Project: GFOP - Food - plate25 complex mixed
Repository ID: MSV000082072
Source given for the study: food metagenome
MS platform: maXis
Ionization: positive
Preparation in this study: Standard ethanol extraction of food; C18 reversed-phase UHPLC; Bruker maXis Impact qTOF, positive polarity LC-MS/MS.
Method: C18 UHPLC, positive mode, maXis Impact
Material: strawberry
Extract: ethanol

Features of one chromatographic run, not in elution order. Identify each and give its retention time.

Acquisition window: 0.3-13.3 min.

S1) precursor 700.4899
125.000  4 = C2H6O4P+ / 184.074  100 = C5H15NO4P+ / 185.077  5 / 294.316  5 = C20H40N+ / 307.299  5 / 313.274  61 = C19H37O3+ / 314.279  5 / 392.292  11 / 563.541  5 = C37H71O3+ (loss of CNO5P) / 700.490  6 = C38H71NO8P+ (precursor)
ID: PC 30:3, C38H70NO8P, [M+H]+; phosphatidylcholine by its class-specific fragments. Eluted at 569 s.

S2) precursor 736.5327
184.074  37 = C5H15NO4P+ / 185.078  3 / 186.079  1 / 304.262  1 / 482.312  1 / 592.542  1 / 593.549  1 / 733.598  1 / 734.572  2 / 736.533  100 = C42H75NO7P+ (precursor)
ID: Lipid: PC O-34:6 (C42H74NO7P, [M+H]+). Eluted at 599 s.

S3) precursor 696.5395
250.252  11 / 262.254  100 = C18H32N+ / 263.256  16 / 272.261  7 = C16H34NO2+ / 280.265  8 = C18H34NO+ / 516.480  21 = C34H62NO2+ (loss of C6H12O6) / 517.478  8 = C38H61+ (loss of C2H13NO8) / 518.496  11 = C34H64NO2+ (loss of C6H10O6) / 534.490  6 = C34H64NO3+ (loss of C6H10O5) / 599.508  9 = C39H67O4+ (loss of CH7NO4)
ID: Ion C40H74NO8+, likely [M+H]+ of C40H73NO8; structure open. Eluted at 598 s.

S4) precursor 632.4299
491.415  31 = C31H55O4+ (loss of C2H8NO4P) / 492.417  8 / 547.277  9 / 548.272  8 / 575.266  100 / 576.272  32 / 603.261  10 / 607.293  27
ID: Lipid: PE 28:2 (C33H62NO8P, [M+H]+). Only the total of carbons and double bonds is known. Eluted at 548 s.

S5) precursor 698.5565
184.075  5 / 250.254  7 = C17H32N+ / 262.254  100 = C18H32N+ / 263.257  21 / 280.264  16 = C18H34NO+ / 500.484  6 = C34H62NO+ (loss of C6H14O7) / 518.495  17 = C34H64NO2+ (loss of C6H12O6) / 519.496  7 / 680.548  8 = C40H74NO7+ (loss of H2O) / 681.549  4
ID: Ion C40H76NO8+, likely [M+H]+ of C40H75NO8; structure open. Likely class: Sphingolipids. Eluted at 609 s.

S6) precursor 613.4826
133.101  10 / 135.119  12 / 147.116  11 / 149.134  11 = C11H17+ / 161.133  12 = C12H17+ / 261.221  25 = C18H29O+ / 335.259  44 = C21H35O3+ / 337.276  13 = C21H37O3+ / 595.470  18 / 613.483  100 = C39H65O5+ (precursor)
ID: Ion C39H65O5+, likely [M+H]+ of C39H64O5; structure open. Likely class: Glycerolipids. Eluted at 574 s.

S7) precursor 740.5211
109.102  3 / 123.118  2 / 168.080  2 / 184.075  9 = C5H15NO4P+ / 263.237  10 / 306.278  7 / 337.276  8 = C21H37O3+ / 599.503  100 = C39H67O4+ (loss of C2H8NO4P) / 600.506  45 / 601.511  10
ID: Composition C41H75NO8P+; not identified further. Likely class: Glycerophospholipids. Eluted at 789 s.

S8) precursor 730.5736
168.079  4 / 184.074  100 = C5H15NO4P+ / 185.079  4 / 307.298  6 / 308.302  3 / 339.290  59 = C21H39O3+ / 340.294  14 / 392.293  10 = C20H43NO4P+ / 393.297  3 / 589.554  6
ID: Composition C41H81NO7P+; not identified further. Eluted at 558 s.

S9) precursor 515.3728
147.117  47 = C11H15+ / 161.134  19 = C12H17+ / 187.148  23 = C14H19+ / 189.163  18 / 191.180  100 = C14H23+ / 201.165  66 = C15H21+ / 203.180  30 = C15H23+ / 219.175  19 = C15H23O+ / 409.348  28 = C29H45O+ (loss of C3H6O4) / 455.353  30 = C30H47O3+ (loss of C2H4O2)
ID: Ion C32H51O5+, likely [M+H]+ of C32H50O5; structure open. Eluted at 492 s.

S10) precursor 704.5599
184.074  44 = C5H15NO4P+ / 239.239  5 = C16H31O+ / 294.317  6 = C20H40N+ / 307.301  10 = C21H39O+ / 313.275  100 = C19H37O3+ / 314.279  21 / 392.293  12 = C20H43NO4P+ / 393.297  4 / 563.537  7 / 564.542  5
ID: Composition C39H79NO7P+; not identified further. Likely class: Glycerophospholipids. Eluted at 551 s.
